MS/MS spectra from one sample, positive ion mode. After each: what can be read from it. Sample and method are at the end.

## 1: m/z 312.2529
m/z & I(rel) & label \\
126.0914 & 24 &  \\
138.1278 & 36 &  \\
142.1228 & 32 &  \\
168.1385 & 192 & C10H18NO+ \\
186.1490 & 1000 & C10H20NO2+ \\
276.2321 & 531 & C18H30NO+ loss of 2 H2O \\
277.1431 & 24 &  \\
294.1340 & 32 &  \\
294.2426 & 464 & C18H32NO2+ loss of H2O \\
295.1173 & 31 &  \\
295.1540 & 24 &  \\
312.2530 & 221 & C18H34NO3+ precursor \\
Result: C18H34NO3+; most likely C18H33NO3 as [M+H]+. No structure assigned. (p = 0.87). tR 5.0 min.

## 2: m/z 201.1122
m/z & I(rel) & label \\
83.0493 & 242 & C5H7O+ \\
95.0856 & 33 &  \\
97.0649 & 137 & C6H9O+ \\
111.0441 & 1000 & C6H7O2+ loss of C4H10O2 \\
115.0754 & 488 & C6H11O2+ loss of C4H6O2 \\
129.0546 & 586 & C6H9O3+ loss of C4H8O \\
141.0910 & 35 &  \\
143.0703 & 187 & C7H11O3+ loss of C3H6O \\
161.0810 & 119 & C7H13O4+ loss of C3H4 \\
169.0861 & 51 & C9H13O3+ loss of CH4O \\
201.1122 & 448 & C10H17O4+ precursor \\
Result: Composition C10H17O4+; not identified further. (p = 1.00). tR 5.0 min.

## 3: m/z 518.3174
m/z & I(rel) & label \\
87.0442 & 778 & C4H7O2+ \\
89.0598 & 531 & C4H9O2+ \\
99.0441 & 1000 & C5H7O2+ \\
117.0547 & 127 & C5H9O3+ \\
131.0704 & 424 & C6H11O3+ \\
133.0860 & 332 & C6H13O3+ \\
161.0811 & 60 & C7H13O4+ \\
175.0967 & 115 & C8H15O4+ \\
177.1124 & 85 & C8H17O4+ \\
205.1069 & 23 &  \\
447.3480 & 27 &  \\
469.2649 & 21 &  \\
501.2901 & 46 & C22H45O12+ loss of NH3 \\
Result: C22H48NO12+; most likely C22H44O12 as [M+NH4]+. No structure assigned. (p = 0.99). tR 5.1 min.
Structure candidates for C22H44O12 [M+NH4]+, most likely first: COC(=O)CCOCCOCCOCCOCCOCCOCCOCCOCCOCCO 0.47; COCCOCCOCCOCCOCCOCCOCCOCCOCCOCCC(=O)O 0.04; other 0.49

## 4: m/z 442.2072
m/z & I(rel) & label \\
287.1274 & 304 &  \\
297.1482 & 315 & C19H21O3+ \\
301.1070 & 295 &  \\
301.1429 & 310 & C18H21O4+ \\
315.1225 & 372 & C18H19O5+ \\
315.1591 & 338 & C19H23O4+ \\
329.1384 & 453 & C19H21O5+ \\
333.1331 & 335 & C18H21O6+ \\
343.1173 & 342 & C19H19O6+ loss of C2H13NO3 \\
343.1544 & 614 & C20H23O5+ loss of CH9NO4 \\
347.1495 & 416 & C19H23O6+ loss of C2H9NO3 \\
361.1275 & 547 & C19H21O7+ loss of C2H11NO2 \\
361.1653 & 652 & C20H25O6+ loss of CH7NO3 \\
371.1491 & 458 & C21H23O6+ loss of H9NO3 \\
379.1342 & 452 &  \\
379.1813 & 355 &  \\
389.1214 & 475 &  \\
389.1597 & 841 & C21H25O7+ loss of 2 H2O + NH3 \\
407.1316 & 799 &  \\
407.1711 & 1000 & C21H27O8+ loss of H2O + NH3 \\
425.1422 & 430 &  \\
425.1837 & 342 &  \\
Result: C21H32NO9+; most likely C21H28O9 as [M+NH4]+. No structure assigned. (p = 0.96). tR 5.1 min.

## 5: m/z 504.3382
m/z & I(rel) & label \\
81.0701 & 155 & C6H9+ \\
83.0858 & 35 &  \\
87.0441 & 181 & C4H7O2+ \\
89.0598 & 1000 & C4H9O2+ \\
99.0442 & 55 & C5H7O2+ \\
99.0805 & 350 & C6H11O+ \\
107.0704 & 35 &  \\
117.0911 & 208 & C6H13O2+ \\
131.0705 & 52 & C6H11O3+ \\
133.0860 & 764 & C6H13O3+ \\
143.1068 & 243 & C8H15O2+ \\
151.0968 & 44 & C6H15O4+ \\
161.1172 & 44 & C8H17O3+ \\
177.1124 & 182 & C8H17O4+ \\
187.1329 & 200 & C10H19O3+ \\
195.1227 & 42 & C8H19O5+ \\
221.1386 & 34 &  \\
231.1584 & 42 & C12H23O4+ \\
239.1490 & 99 & C10H23O6+ \\
249.1696 & 54 & C12H25O5+ \\
447.3476 & 56 &  \\
487.3114 & 288 & C22H47O11+ loss of NH3 \\
Result: C22H50NO11+; most likely C22H46O11 as [M+NH4]+. No structure assigned. (p = 0.99). tR 5.1 min.

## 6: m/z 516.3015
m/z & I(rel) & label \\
83.0494 & 60 & C5H7O+ \\
89.0598 & 367 & C4H9O2+ \\
99.0441 & 50 & C5H7O2+ \\
101.0598 & 52 & C5H9O2+ \\
109.0650 & 51 & C7H9O+ \\
111.0440 & 159 & C6H7O2+ \\
129.0547 & 60 & C6H9O3+ \\
133.0861 & 213 & C6H13O3+ \\
137.0595 & 55 & C8H9O2+ \\
155.0703 & 528 & C8H11O3+ \\
173.0810 & 1000 & C8H13O4+ \\
177.1121 & 60 & C8H17O4+ \\
217.1065 & 176 & C10H17O5+ \\
261.1335 & 190 & C12H21O6+ \\
305.1602 & 90 &  \\
349.1867 & 44 &  \\
371.2271 & 79 & C16H35O9+ \\
435.1661 & 47 &  \\
447.3464 & 52 &  \\
463.1545 & 63 &  \\
481.1717 & 81 &  \\
481.2646 & 112 & C22H41O11+ loss of H2O + NH3 \\
Result: C22H46NO12+; most likely C22H42O12 as [M+NH4]+. No structure assigned. (p = 0.94). tR 5.1 min.
Structure candidates for C22H42O12 [M+NH4]+, most likely first: O=C(O)CCCCC(=O)OCCOCCOCCOCCOCCOCCOCCOCCO 0.30; other 0.70

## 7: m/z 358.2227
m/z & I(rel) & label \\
85.0286 & 806 & C4H5O2+ \\
91.0542 & 130 & C7H7+ \\
93.0699 & 84 & C7H9+ \\
107.0855 & 85 & C8H11+ \\
109.1013 & 90 & C8H13+ \\
133.1012 & 777 & C10H13+ \\
140.1072 & 77 & C8H14NO+ \\
148.1122 & 460 & C10H14N+ \\
151.1119 & 414 & C10H15O+ \\
161.0962 & 249 & C11H13O+ \\
179.1068 & 206 & C11H15O2+ \\
215.1279 & 551 & C11H19O4+ \\
277.1427 & 92 & C16H21O4+ loss of C2H11NO2 \\
281.1381 & 147 & C15H21O5+ loss of C3H11NO \\
295.1163 & 80 &  \\
299.1485 & 116 & C15H23O6+ loss of C3H9N \\
305.1369 & 116 &  \\
323.1113 & 125 &  \\
323.1479 & 170 &  \\
341.1216 & 80 &  \\
341.1583 & 81 &  \\
358.2231 & 1000 & C18H32NO6+ precursor \\
Result: [M+H]+ of CAR 11:2;O2, C18H31NO6 (rule-based lipid annotation). tR 5.1 min.

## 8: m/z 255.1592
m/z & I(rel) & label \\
81.0337 & 843 & C5H5O+ \\
93.0699 & 375 & C7H9+ \\
95.0492 & 330 & C6H7O+ \\
95.0855 & 560 & C7H11+ \\
99.0805 & 541 & C6H11O+ \\
107.0855 & 303 & C8H11+ \\
109.1012 & 343 & C8H13+ \\
119.0856 & 304 & C9H11+ \\
123.0441 & 838 & C7H7O2+ \\
135.0806 & 339 & C9H11O+ \\
137.0961 & 356 & C9H13O+ \\
141.1274 & 533 & C9H17O+ \\
151.1119 & 544 & C10H15O+ \\
155.1067 & 723 & C9H15O2+ \\
177.0911 & 401 & C11H13O2+ loss of C3H10O2 \\
177.1274 & 343 & C12H17O+ loss of C2H6O3 \\
191.1433 & 481 & C13H19O+ loss of CH2O2 + H2O \\
195.1380 & 1000 & C12H19O2+ loss of C2H4O2 \\
219.1383 & 685 & C14H19O2+ loss of 2 H2O \\
237.1118 & 357 &  \\
237.1487 & 986 & C14H21O3+ loss of H2O \\
255.1594 & 617 & C14H23O4+ precursor \\
Result: Composition C14H23O4+; not identified further. (p = 0.98). tR 5.1 min.

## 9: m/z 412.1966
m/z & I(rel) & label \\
107.0731 & 160 &  \\
243.1384 & 173 & C16H19O2+ \\
267.1378 & 154 & C18H19O2+ \\
271.1327 & 249 & C17H19O3+ \\
285.1485 & 277 & C18H21O3+ \\
289.1428 & 167 & C17H21O4+ \\
299.1273 & 167 & C18H19O4+ \\
303.1589 & 191 & C18H23O4+ \\
313.1432 & 348 & C19H21O4+ loss of CH9NO4 \\
317.1382 & 253 & C18H21O5+ loss of C2H9NO3 \\
331.1169 & 225 & C18H19O6+ loss of C2H11NO2 \\
331.1539 & 534 & C19H23O5+ loss of CH7NO3 \\
335.1496 & 157 & C18H23O6+ loss of C2H7NO2 \\
341.1387 & 229 & C20H21O5+ loss of H9NO3 \\
349.1277 & 289 & C18H21O7+ loss of C2H9NO \\
349.1651 & 397 & C19H25O6+ loss of CH5NO2 \\
359.1112 & 165 &  \\
359.1492 & 699 & C20H23O6+ loss of 2 H2O + NH3 \\
377.1212 & 381 &  \\
377.1599 & 1000 & C20H25O7+ loss of H2O + NH3 \\
395.1320 & 279 &  \\
395.1708 & 517 & C20H27O8+ loss of NH3 \\
Result: C20H30NO8+; most likely C20H26O8 as [M+NH4]+. No structure assigned. (p = 0.98). tR 5.2 min.

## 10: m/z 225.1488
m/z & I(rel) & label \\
81.0701 & 76 & C6H9+ \\
85.0285 & 1000 & C4H5O2+ \\
95.0491 & 96 & C6H7O+ \\
95.0855 & 114 & C7H11+ \\
99.0440 & 423 & C5H7O2+ \\
107.0855 & 223 & C8H11+ \\
109.0648 & 152 & C7H9O+ \\
121.1012 & 148 & C9H13+ \\
123.0805 & 169 & C8H11O+ \\
123.1168 & 702 & C9H15+ \\
125.0962 & 102 & C8H13O+ \\
149.0961 & 156 & C10H13O+ loss of C3H8O2 \\
151.0753 & 117 & C9H11O2+ loss of C4H10O \\
161.0962 & 77 & C11H13O+ loss of C2H8O2 \\
165.0910 & 82 & C10H13O2+ loss of C3H8O \\
165.1275 & 94 & C11H17O+ loss of C2H4O2 \\
167.1068 & 212 & C10H15O2+ loss of C3H6O \\
179.1067 & 137 & C11H15O2+ loss of C2H6O \\
183.1380 & 166 & C11H19O2+ loss of C2H2O \\
207.1031 & 133 &  \\
207.1380 & 976 & C13H19O2+ loss of H2O \\
225.1485 & 306 & C13H21O3+ precursor \\
Result: Composition C13H21O3+; not identified further. (p = 1.00). tR 5.2 min.

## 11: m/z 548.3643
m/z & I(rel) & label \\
81.0701 & 62 & C6H9+ \\
87.0442 & 132 & C4H7O2+ \\
89.0598 & 1000 & C4H9O2+ \\
99.0805 & 270 & C6H11O+ \\
107.0704 & 23 &  \\
113.0960 & 30 &  \\
131.0704 & 49 & C6H11O3+ \\
133.0860 & 752 & C6H13O3+ \\
143.1067 & 63 & C8H15O2+ \\
151.0966 & 35 &  \\
177.1122 & 206 & C8H17O4+ \\
187.1328 & 21 &  \\
195.1228 & 55 & C8H19O5+ \\
231.1592 & 45 & C12H23O4+ \\
239.1490 & 67 & C10H23O6+ \\
275.1852 & 21 &  \\
283.1751 & 47 & C12H27O7+ \\
447.3467 & 25 &  \\
513.3271 & 25 &  \\
531.3376 & 257 & C24H51O12+ loss of NH3 \\
Result: C24H54NO12+; most likely C24H50O12 as [M+NH4]+. No structure assigned. (p = 0.99). tR 5.2 min.

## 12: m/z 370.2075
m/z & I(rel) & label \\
87.0442 & 260 & C4H7O2+ \\
99.0441 & 1000 & C5H7O2+ \\
115.0754 & 216 & C6H11O2+ \\
117.0547 & 735 & C5H9O3+ \\
131.0704 & 152 & C6H11O3+ \\
161.0811 & 57 & C7H13O4+ \\
229.1224 & 62 &  \\
243.1378 & 60 &  \\
261.1492 & 56 &  \\
271.1325 & 87 &  \\
275.1272 & 68 &  \\
289.1068 & 51 &  \\
289.1428 & 160 &  \\
293.1380 & 49 &  \\
307.1168 & 57 &  \\
307.1534 & 124 &  \\
317.1381 & 161 &  \\
317.1746 & 56 &  \\
335.1115 & 128 &  \\
335.1484 & 289 &  \\
353.1216 & 84 &  \\
353.1592 & 174 &  \\
Result: C15H32NO9+; most likely C15H28O9 as [M+NH4]+. No structure assigned. Likely class: Carboxylic acids and derivatives. (p = 0.95). tR 5.2 min.
Structure candidates for C15H28O9 [M+NH4]+, most likely first: COC(=O)CCOCCOCCOCCOCCOCCC(=O)O 0.09; COC(=O)CCOCCOCCOCCOCCOCC(=O)OC 0.04; other 0.87

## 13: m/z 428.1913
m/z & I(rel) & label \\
117.0546 & 230 & C5H9O3+ \\
241.1227 & 202 &  \\
269.1171 & 229 & C17H17O3+ \\
283.1325 & 190 & C18H19O3+ \\
287.1276 & 244 & C17H19O4+ \\
301.1435 & 308 & C18H21O4+ \\
305.1381 & 184 & C17H21O5+ \\
311.1276 & 188 & C19H19O4+ \\
315.1228 & 283 & C18H19O5+ \\
329.1383 & 430 & C19H21O5+ loss of CH9NO4 \\
329.1750 & 199 &  \\
333.1333 & 278 & C18H21O6+ loss of C2H9NO3 \\
347.1493 & 597 & C19H23O6+ loss of CH7NO3 \\
351.1445 & 261 & C18H23O7+ loss of C2H7NO2 \\
357.1328 & 259 & C20H21O6+ loss of H9NO3 \\
361.1287 & 198 & C19H21O7+ loss of CH9NO2 \\
365.1599 & 407 & C19H25O7+ loss of CH5NO2 \\
375.1438 & 577 & C20H23O7+ loss of 2 H2O + NH3 \\
375.1820 & 261 &  \\
379.1392 & 210 & C19H23O8+ loss of CH7NO \\
393.1545 & 1000 & C20H25O8+ loss of H2O + NH3 \\
411.1670 & 474 &  \\
Result: C20H30NO9+; most likely C20H26O9 as [M+NH4]+. No structure assigned. (p = 0.97). tR 5.2 min.

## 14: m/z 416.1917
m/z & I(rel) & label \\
215.1077 & 238 & C14H15O2+ \\
257.1175 & 300 & C16H17O3+ \\
271.1330 & 229 & C17H19O3+ \\
275.1277 & 320 & C16H19O4+ \\
285.1118 & 252 & C17H17O4+ \\
289.1429 & 283 & C17H21O4+ \\
299.1277 & 237 & C18H19O4+ \\
303.1226 & 393 & C17H19O5+ \\
317.1385 & 452 & C18H21O5+ loss of CH9NO4 \\
321.1332 & 372 & C17H21O6+ loss of C2H9NO3 \\
335.1117 & 246 & C17H19O7+ loss of C2H11NO2 \\
335.1488 & 688 & C18H23O6+ loss of CH7NO3 \\
339.1441 & 265 & C17H23O7+ loss of C2H7NO2 \\
345.1327 & 370 & C19H21O6+ loss of H9NO3 \\
349.1285 & 242 & C18H21O7+ loss of CH9NO2 \\
353.1595 & 513 & C18H25O7+ loss of CH5NO2 \\
363.1438 & 824 & C19H23O7+ loss of 2 H2O + NH3 \\
363.1815 & 276 &  \\
367.1385 & 329 & C18H23O8+ loss of CH7NO \\
381.1158 & 299 &  \\
381.1544 & 1000 & C19H25O8+ loss of H2O + NH3 \\
399.1677 & 369 &  \\
Result: C19H30NO9+; most likely C19H26O9 as [M+NH4]+. No structure assigned. (p = 0.90). tR 5.3 min.

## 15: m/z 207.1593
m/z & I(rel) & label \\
83.0857 & 62 & C6H11+ \\
89.0597 & 1000 & C4H9O2+ \\
101.0961 & 130 & C6H13O+ \\
107.0703 & 37 &  \\
133.0859 & 140 & C6H13O3+ loss of C4H10O \\
145.1223 & 31 &  \\
151.0965 & 84 & C6H15O4+ loss of C4H8 \\
Result: Composition C10H23O4+; not identified further. (p = 1.00). tR 5.3 min.

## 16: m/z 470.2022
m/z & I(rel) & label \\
89.0599 & 385 & C4H9O2+ \\
99.0441 & 363 & C5H7O2+ \\
145.0498 & 335 & C6H9O4+ \\
283.1332 & 248 &  \\
311.1281 & 241 & C19H19O4+ \\
315.1219 & 233 &  \\
325.1436 & 323 & C20H21O4+ \\
329.1380 & 279 & C19H21O5+ \\
343.1541 & 373 & C20H23O5+ \\
347.1488 & 256 & C19H23O6+ \\
357.1331 & 232 & C20H21O6+ \\
371.1487 & 625 & C21H23O6+ loss of CH9NO4 \\
371.1875 & 260 &  \\
375.1440 & 308 & C20H23O7+ loss of C2H9NO3 \\
389.1600 & 663 & C21H25O7+ loss of CH7NO3 \\
399.1887 & 247 & C19H29NO8+• \\
407.1751 & 399 &  \\
417.1502 & 715 &  \\
417.1958 & 229 &  \\
435.1655 & 1000 & C22H27O9+ loss of H2O + NH3 \\
447.3472 & 235 &  \\
453.1794 & 409 &  \\
Result: Composition C22H32NO10+; not identified further. (p = 0.99). tR 5.3 min.

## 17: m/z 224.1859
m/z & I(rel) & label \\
83.0857 & 53 & C6H11+ \\
89.0598 & 1000 & C4H9O2+ from *CCOCCO \\
98.9842 & 40 &  \\
101.0962 & 169 & C6H13O+ from *CCOCCCC \\
107.0703 & 46 & C4H11O3+ from *OCCOCCO \\
127.0155 & 27 &  \\
133.0860 & 368 &  \\
145.1224 & 189 & C8H17O2+ from *CCOCCOCCCC \\
151.0966 & 410 & C6H15O4+ from *OCCOCCOCCO \\
207.1593 & 411 & C10H23O4+ loss of NH3 \\
Result: C10H22O4, seen as [M+NH4]+; assigned to Triethylene glycol monobutyl ether, CCCCOCCOCCOCCO. (p = 0.96). tR 5.3 min.
Structure candidates for C10H22O4 [M+NH4]+, most likely first: Triethylene glycol monobutyl ether, CCCCOCCOCCOCCO 0.96; other 0.04

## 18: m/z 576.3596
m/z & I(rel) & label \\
87.0442 & 1000 & C4H7O2+ \\
89.0598 & 542 & C4H9O2+ \\
95.0491 & 39 &  \\
99.0441 & 553 & C5H7O2+ \\
103.0390 & 701 & C4H7O3+ \\
103.0754 & 107 & C5H11O2+ \\
113.0599 & 34 &  \\
117.0546 & 106 & C5H9O3+ \\
117.0912 & 33 &  \\
127.0757 & 80 & C7H11O2+ \\
131.0705 & 492 & C6H11O3+ \\
133.0860 & 365 & C6H13O3+ \\
147.0657 & 82 & C6H11O4+ \\
147.1016 & 46 & C7H15O3+ \\
161.0814 & 37 &  \\
175.0967 & 160 & C8H15O4+ \\
177.1122 & 94 & C8H17O4+ \\
219.1230 & 31 &  \\
447.3463 & 53 &  \\
469.2653 & 34 &  \\
481.2676 & 56 &  \\
541.3214 & 40 &  \\
Result: C25H54NO13+; most likely C25H50O13 as [M+NH4]+. No structure assigned. (p = 0.96). tR 5.3 min.

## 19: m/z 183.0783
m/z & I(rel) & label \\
98.9842 & 1000 & H4O4P+ loss of C6H12 \\
127.0155 & 406 & C2H8O4P+ loss of C4H8 \\
155.0468 & 133 & C4H12O4P+ loss of C2H4 \\
183.0782 & 22 & C6H16O4P+ precursor \\
Result: C6H15O4P, seen as [M+H]+; assigned to Triethyl phosphate, CCOP(=O)(OCC)OCC. (p = 0.98). tR 5.4 min.
Structure candidates for C6H15O4P [M+H]+, most likely first: Triethyl phosphate, CCOP(=O)(OCC)OCC 0.98; other 0.02

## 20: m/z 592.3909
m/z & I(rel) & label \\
81.0702 & 120 & C6H9+ \\
87.0442 & 164 & C4H7O2+ \\
89.0598 & 1000 & C4H9O2+ \\
99.0441 & 27 &  \\
99.0805 & 310 & C6H11O+ \\
107.0704 & 44 & C4H11O3+ \\
113.0963 & 28 &  \\
117.0909 & 30 &  \\
131.0705 & 47 & C6H11O3+ \\
133.0860 & 743 & C6H13O3+ \\
143.1067 & 128 & C8H15O2+ \\
151.0970 & 26 &  \\
177.1123 & 215 & C8H17O4+ \\
187.1329 & 122 & C10H19O3+ \\
195.1234 & 24 &  \\
221.1390 & 24 &  \\
231.1593 & 29 &  \\
239.1490 & 84 & C10H23O6+ \\
283.1750 & 37 &  \\
327.2029 & 30 &  \\
447.3485 & 37 &  \\
575.3645 & 190 & C26H55O13+ loss of NH3 \\
Result: C26H58NO13+; most likely C26H54O13 as [M+NH4]+. No structure assigned. Likely class: Organooxygen compounds. (p = 0.99). tR 5.4 min.

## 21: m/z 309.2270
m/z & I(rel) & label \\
81.0701 & 77 & C6H9+ \\
99.0805 & 78 & C6H11O+ \\
107.0856 & 79 & C8H11+ \\
109.0650 & 253 & C7H9O+ \\
115.0756 & 72 & C6H11O2+ \\
117.0911 & 1000 & C6H13O2+ \\
119.0857 & 83 & C9H11+ \\
145.1014 & 66 & C11H13+ \\
157.1014 & 82 & C12H13+ \\
159.1172 & 88 & C12H15+ \\
171.1173 & 65 &  \\
175.1332 & 180 & C9H19O3+ \\
185.0963 & 64 &  \\
203.1068 & 95 &  \\
217.1228 & 93 &  \\
219.1383 & 73 &  \\
231.1019 & 75 &  \\
237.1485 & 64 &  \\
245.1173 & 109 &  \\
263.1284 & 87 &  \\
291.1235 & 132 &  \\
291.1602 & 78 &  \\
Result: C15H33O6+; most likely C15H32O6 as [M+H]+. No structure assigned. (p = 0.96). tR 5.4 min.

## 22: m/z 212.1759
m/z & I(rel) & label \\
152.1434 & 461 & C10H18N+ loss of CH4N2O \\
170.1539 & 1000 & C10H20NO+ loss of CH2N2 \\
212.1758 & 797 & C11H22N3O+ precursor \\
Result: C11H22N3O+; most likely C11H21N3O as [M+H]+. No structure assigned. (p = 0.82). tR 5.5 min.

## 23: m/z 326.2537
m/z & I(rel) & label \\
99.0806 & 39 &  \\
101.0961 & 34 &  \\
115.0755 & 76 & C6H11O2+ \\
117.0911 & 1000 & C6H13O2+ \\
175.1331 & 338 & C9H19O3+ \\
193.1437 & 47 & C9H21O4+ \\
203.1068 & 24 &  \\
217.1231 & 32 &  \\
231.1015 & 25 &  \\
233.1752 & 65 & C12H25O4+ loss of C3H11NO2 \\
245.1177 & 45 &  \\
251.1856 & 27 &  \\
263.1280 & 67 &  \\
273.1140 & 32 &  \\
273.1451 & 25 &  \\
290.1764 & 25 &  \\
291.1233 & 100 &  \\
291.1589 & 38 &  \\
308.1506 & 40 &  \\
309.1335 & 136 &  \\
309.1696 & 37 &  \\
309.2268 & 406 & C15H33O6+ loss of NH3 \\
Result: C15H36NO6+; most likely C15H32O6 as [M+NH4]+. No structure assigned. Likely class: Organooxygen compounds. (p = 0.99). tR 5.5 min.

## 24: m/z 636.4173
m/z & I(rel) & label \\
81.0701 & 74 & C6H9+ \\
87.0442 & 172 & C4H7O2+ \\
89.0598 & 1000 & C4H9O2+ \\
99.0805 & 244 & C6H11O+ \\
107.0702 & 33 &  \\
113.0963 & 36 &  \\
131.0706 & 49 & C6H11O3+ \\
133.0860 & 761 & C6H13O3+ \\
143.1068 & 99 & C8H15O2+ \\
175.0967 & 23 &  \\
177.1123 & 216 & C8H17O4+ \\
187.1329 & 73 & C10H19O3+ \\
195.1226 & 29 &  \\
212.1753 & 27 &  \\
221.1388 & 32 &  \\
231.1591 & 30 &  \\
239.1487 & 66 & C10H23O6+ \\
283.1753 & 72 & C12H27O7+ \\
327.2007 & 24 &  \\
447.3490 & 26 &  \\
619.3909 & 140 & C28H59O14+ loss of NH3 \\
Result: C28H62NO14+; most likely C28H58O14 as [M+NH4]+. No structure assigned. (p = 0.99). tR 5.5 min.

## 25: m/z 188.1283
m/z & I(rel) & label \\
84.0444 & 26 & C4H6NO+ \\
88.1122 & 333 & C5H14N+ \\
101.0234 & 45 & C4H5O3+ loss of C5H13N \\
111.0441 & 15 &  \\
114.0555 & 24 &  \\
114.0914 & 634 & C6H12NO+ loss of C3H6O2 \\
119.0340 & 114 &  \\
125.0962 & 14 &  \\
128.0706 & 62 & C6H10NO2+ loss of C3H8O \\
128.1071 & 37 & C7H14NO+ loss of C2H4O2 \\
128.1429 & 22 &  \\
142.0863 & 27 & C7H12NO2+ loss of C2H6O \\
146.0813 & 44 & C6H12NO3+ loss of C3H6 \\
156.1021 & 230 & C8H14NO2+ loss of CH4O \\
170.1177 & 42 & C9H16NO2+ loss of H2O \\
174.1126 & 604 & C8H16NO3+ loss of CH2 \\
188.1283 & 1000 & C9H18NO3+ precursor \\
Result: C9H18NO3+; most likely C9H17NO3 as [M+H]+. No structure assigned. (p = 0.93). tR 5.5 min.
Structure candidates for C9H17NO3 [M+H]+, most likely first: methyl 3-(3-methylbutylamino)-3-oxopropanoate, COC(=O)CC(=O)NCCC(C)C 0.11; other 0.89

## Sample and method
Source given for the study: environmental samples
MS platform: Q Exactive
Preparation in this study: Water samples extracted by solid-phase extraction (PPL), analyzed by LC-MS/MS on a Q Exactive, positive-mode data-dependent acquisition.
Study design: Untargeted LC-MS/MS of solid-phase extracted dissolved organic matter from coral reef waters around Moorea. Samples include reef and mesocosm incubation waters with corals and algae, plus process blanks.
Setting: coral reef, Moorea
Material: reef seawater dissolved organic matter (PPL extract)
Extract: solid-phase extraction (PPL)
Title: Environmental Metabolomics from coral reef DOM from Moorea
